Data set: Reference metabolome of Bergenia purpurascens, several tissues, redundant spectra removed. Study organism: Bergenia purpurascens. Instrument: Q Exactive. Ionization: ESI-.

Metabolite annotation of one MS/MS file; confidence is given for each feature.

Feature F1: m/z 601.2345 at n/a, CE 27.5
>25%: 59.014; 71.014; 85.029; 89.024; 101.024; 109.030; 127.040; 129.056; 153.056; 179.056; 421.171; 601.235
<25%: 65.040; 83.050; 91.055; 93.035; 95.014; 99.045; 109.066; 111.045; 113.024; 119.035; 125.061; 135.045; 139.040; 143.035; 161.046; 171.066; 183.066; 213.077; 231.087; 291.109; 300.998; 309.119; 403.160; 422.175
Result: Ion formula C24H41O17-; adduct and structure open. (p = 0.98).
Fragment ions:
m/z 59.014 C2H3O2-
m/z 65.040 C5H5-
m/z 71.014 C3H3O2-
m/z 83.050 C5H7O-
m/z 85.029 C4H5O2-
m/z 89.024 C3H5O3-
m/z 91.055 C7H7-
m/z 93.035 C6H5O-
m/z 99.045 C5H7O2-
m/z 101.024 C4H5O3-
m/z 109.030 C6H5O2-
m/z 109.066 C7H9O-
m/z 111.045 C6H7O2-
m/z 113.024 C5H5O3-
m/z 119.035 C4H7O4-
m/z 125.061 C7H9O2-
m/z 127.040 C6H7O3-
m/z 129.056 C6H9O3-
m/z 135.045 C8H7O2-
m/z 139.040 C7H7O3-
m/z 143.035 C6H7O4-
m/z 153.056 C8H9O3-
m/z 161.046 C6H9O5-
m/z 171.066 C8H11O4-
m/z 179.056 C6H11O6-
m/z 183.066 C9H11O4-
m/z 231.087 C10H15O6-
m/z 291.109 C12H19O8-
m/z 309.119 C12H21O9-
m/z 421.171 C18H29O11-
m/z 601.235 C24H41O17- (precursor)

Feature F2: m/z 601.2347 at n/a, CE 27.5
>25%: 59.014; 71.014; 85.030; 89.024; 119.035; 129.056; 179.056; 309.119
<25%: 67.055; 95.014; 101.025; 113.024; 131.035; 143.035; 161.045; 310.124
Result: Ion formula C24H41O17-; adduct and structure open. (p = 0.99).
Fragment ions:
m/z 59.014 C2H3O2-
m/z 71.014 C3H3O2-
m/z 85.030 C4H5O2-
m/z 89.024 C3H5O3-
m/z 101.025 C4H5O3-
m/z 113.024 C5H5O3-
m/z 119.035 C4H7O4-
m/z 129.056 C6H9O3-
m/z 143.035 C6H7O4-
m/z 161.045 C6H9O5-
m/z 179.056 C6H11O6-
m/z 309.119 C12H21O9-

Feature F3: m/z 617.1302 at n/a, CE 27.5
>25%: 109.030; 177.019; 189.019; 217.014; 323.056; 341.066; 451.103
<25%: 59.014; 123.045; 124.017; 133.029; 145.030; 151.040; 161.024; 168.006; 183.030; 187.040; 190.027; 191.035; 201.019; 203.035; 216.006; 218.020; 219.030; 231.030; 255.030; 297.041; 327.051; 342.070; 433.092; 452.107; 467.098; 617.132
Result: Ion C32H25O13-, likely [M-H]- of C32H26O13; structure open. (p = 1.00).
Fragment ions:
m/z 59.014 C2H3O2-
m/z 109.030 C6H5O2-
m/z 123.045 C7H7O2-
m/z 133.029 C8H5O2-
m/z 145.030 C9H5O2-
m/z 151.040 C8H7O3-
m/z 161.024 C9H5O3-
m/z 177.019 C9H5O4-
m/z 183.030 C8H7O5-
m/z 190.027 C10H6O4-•
m/z 191.035 C10H7O4-
m/z 203.035 C11H7O4-
m/z 219.030 C11H7O5-
m/z 231.030 C12H7O5-
m/z 297.041 C16H9O6-
m/z 323.056 C18H11O6-
m/z 327.051 C17H11O7-
m/z 341.066 C18H13O7-
m/z 433.092 C24H17O8-
m/z 451.103 C24H19O9-
m/z 467.098 C24H19O10-
m/z 617.132 C32H25O13- (precursor)

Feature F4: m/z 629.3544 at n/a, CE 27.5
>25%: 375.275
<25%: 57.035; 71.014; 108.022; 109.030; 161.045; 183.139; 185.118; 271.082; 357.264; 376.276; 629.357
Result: Best ion formula, uncertain: C32H53O12-. (p = 0.71).
Fragment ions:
m/z 57.035 C3H5O-
m/z 108.022 C6H4O2-•
m/z 109.030 C6H5O2-
m/z 161.045 C6H9O5-
m/z 183.139 C11H19O2-
m/z 271.082 C12H15O7-
m/z 357.264 C20H37O5-
m/z 375.275 C20H39O6-
m/z 629.357 C32H53O12- (precursor)

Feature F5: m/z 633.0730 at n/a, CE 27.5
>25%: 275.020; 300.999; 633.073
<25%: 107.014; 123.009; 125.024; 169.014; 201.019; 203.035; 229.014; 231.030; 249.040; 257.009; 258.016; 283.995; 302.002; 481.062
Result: Ion C27H21O18-, likely [M-H]- of C27H22O18; structure open. Likely class: Tannins. (p = 0.98).
Fragment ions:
m/z 125.024 C6H5O3-
m/z 169.014 C7H5O5-
m/z 203.035 C11H7O4-
m/z 231.030 C12H7O5-
m/z 249.040 C12H9O6-
m/z 275.020 C13H7O7-
m/z 481.062 C20H17O14-
m/z 633.073 C27H21O18- (precursor)

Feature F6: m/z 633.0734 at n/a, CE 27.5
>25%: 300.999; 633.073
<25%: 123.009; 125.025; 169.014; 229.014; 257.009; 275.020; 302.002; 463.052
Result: Ion C27H21O18-, likely [M-H]- of C27H22O18; structure open. Likely class: Tannins. (p = 1.00).
Fragment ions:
m/z 275.020 C13H7O7-
m/z 463.052 C20H15O13-
m/z 633.073 C27H21O18- (precursor)

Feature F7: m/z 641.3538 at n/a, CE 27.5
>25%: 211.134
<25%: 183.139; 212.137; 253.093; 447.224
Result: Best formula C33H54O12 as [M-H]-; not identified further.
Fragment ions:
m/z 183.139 C11H19O2-
m/z 211.134 C12H19O3-
m/z 253.093 C9H17O8-
m/z 447.224 C21H35O10-

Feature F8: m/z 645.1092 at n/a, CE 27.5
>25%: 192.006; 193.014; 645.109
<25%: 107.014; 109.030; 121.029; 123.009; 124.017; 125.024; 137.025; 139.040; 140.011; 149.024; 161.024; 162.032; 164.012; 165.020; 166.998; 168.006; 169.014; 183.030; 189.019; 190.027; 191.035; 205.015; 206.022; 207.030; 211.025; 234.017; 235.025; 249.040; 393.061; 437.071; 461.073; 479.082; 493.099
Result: Ion C29H25O17-, likely [M-H]- of C29H26O17; structure open. (p = 0.99).
Fragment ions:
m/z 109.030 C6H5O2-
m/z 121.029 C7H5O2-
m/z 124.017 C6H4O3-•
m/z 125.024 C6H5O3-
m/z 137.025 C7H5O3-
m/z 139.040 C7H7O3-
m/z 149.024 C8H5O3-
m/z 161.024 C9H5O3-
m/z 165.020 C8H5O4-
m/z 168.006 C7H4O5-•
m/z 169.014 C7H5O5-
m/z 183.030 C8H7O5-
m/z 190.027 C10H6O4-•
m/z 191.035 C10H7O4-
m/z 193.014 C9H5O5-
m/z 206.022 C10H6O5-•
m/z 207.030 C10H7O5-
m/z 211.025 C9H7O6-
m/z 234.017 C11H6O6-•
m/z 235.025 C11H7O6-
m/z 249.040 C12H9O6-
m/z 393.061 C21H13O8-
m/z 461.073 C21H17O12-
m/z 479.082 C21H19O13-
m/z 493.099 C22H21O13-
m/z 645.109 C29H25O17- (precursor)

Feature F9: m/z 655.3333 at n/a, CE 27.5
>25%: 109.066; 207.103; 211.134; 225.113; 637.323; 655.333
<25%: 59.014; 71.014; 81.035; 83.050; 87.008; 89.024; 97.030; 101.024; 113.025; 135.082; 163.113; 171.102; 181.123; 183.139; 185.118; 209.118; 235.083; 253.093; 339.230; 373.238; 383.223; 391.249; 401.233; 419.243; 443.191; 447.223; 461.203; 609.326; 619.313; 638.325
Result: Best ion formula, uncertain: C33H51O13-. (p = 0.81).
Fragment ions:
m/z 59.014 C2H3O2-
m/z 71.014 C3H3O2-
m/z 89.024 C3H5O3-
m/z 97.030 C5H5O2-
m/z 101.024 C4H5O3-
m/z 109.066 C7H9O-
m/z 163.113 C11H15O-
m/z 181.123 C11H17O2-
m/z 183.139 C11H19O2-
m/z 185.118 C10H17O3-
m/z 207.103 C12H15O3-
m/z 209.118 C12H17O3-
m/z 211.134 C12H19O3-
m/z 225.113 C12H17O4-
m/z 235.083 C9H15O7-
m/z 253.093 C9H17O8-
m/z 373.238 C23H33O4-
m/z 383.223 C24H31O4-
m/z 391.249 C23H35O5-
m/z 401.233 C24H33O5-
m/z 419.243 C24H35O6-
m/z 443.191 C21H31O10-
m/z 461.203 C21H33O11-
m/z 609.326 C32H49O11- (CH2O2 lost)
m/z 619.313 C33H47O11- (2 H2O lost)
m/z 637.323 C33H49O12- (H2O lost)
m/z 655.333 C33H51O13- (precursor)

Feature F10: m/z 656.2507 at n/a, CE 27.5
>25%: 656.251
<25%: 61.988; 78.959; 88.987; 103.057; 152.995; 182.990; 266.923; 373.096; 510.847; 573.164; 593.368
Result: No annotation.

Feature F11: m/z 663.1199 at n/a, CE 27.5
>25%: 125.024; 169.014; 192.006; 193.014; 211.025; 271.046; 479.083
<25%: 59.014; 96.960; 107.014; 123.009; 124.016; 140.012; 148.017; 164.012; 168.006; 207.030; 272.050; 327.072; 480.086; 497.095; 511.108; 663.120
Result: Ion C29H27O18-, likely [M-H]- of C29H28O18; structure open. (p = 0.83).
Fragment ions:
m/z 124.016 C6H4O3-•
m/z 125.024 C6H5O3-
m/z 168.006 C7H4O5-•
m/z 169.014 C7H5O5-
m/z 193.014 C9H5O5-
m/z 207.030 C10H7O5-
m/z 211.025 C9H7O6-
m/z 271.046 C11H11O8-
m/z 327.072 C14H15O9-
m/z 479.083 C21H19O13-
m/z 663.120 C29H27O18- (precursor)

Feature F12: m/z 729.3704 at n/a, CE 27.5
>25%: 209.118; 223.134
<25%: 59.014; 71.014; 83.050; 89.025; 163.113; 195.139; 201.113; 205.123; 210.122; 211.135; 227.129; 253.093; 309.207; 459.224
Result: No annotation.

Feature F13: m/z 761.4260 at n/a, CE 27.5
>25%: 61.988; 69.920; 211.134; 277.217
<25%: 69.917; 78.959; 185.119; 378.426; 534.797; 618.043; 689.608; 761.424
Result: Not annotated.

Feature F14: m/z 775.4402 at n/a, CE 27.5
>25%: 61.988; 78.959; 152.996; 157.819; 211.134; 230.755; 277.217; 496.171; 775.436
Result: No annotation.

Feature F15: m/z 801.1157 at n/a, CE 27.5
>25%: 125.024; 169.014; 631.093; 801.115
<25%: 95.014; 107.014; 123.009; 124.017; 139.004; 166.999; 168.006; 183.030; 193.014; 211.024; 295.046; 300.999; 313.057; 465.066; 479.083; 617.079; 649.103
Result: Ion formula C35H29O22-; adduct and structure open. (p = 1.00).
Fragment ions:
m/z 95.014 C5H3O2-
m/z 124.017 C6H4O3-•
m/z 125.024 C6H5O3-
m/z 168.006 C7H4O5-•
m/z 169.014 C7H5O5-
m/z 183.030 C8H7O5-
m/z 211.024 C9H7O6-
m/z 295.046 C13H11O8-
m/z 313.057 C13H13O9-
m/z 465.066 C20H17O13-
m/z 617.079 C27H21O17-
m/z 631.093 C28H23O17-
m/z 649.103 C28H25O18-
m/z 801.115 C35H29O22- (precursor)
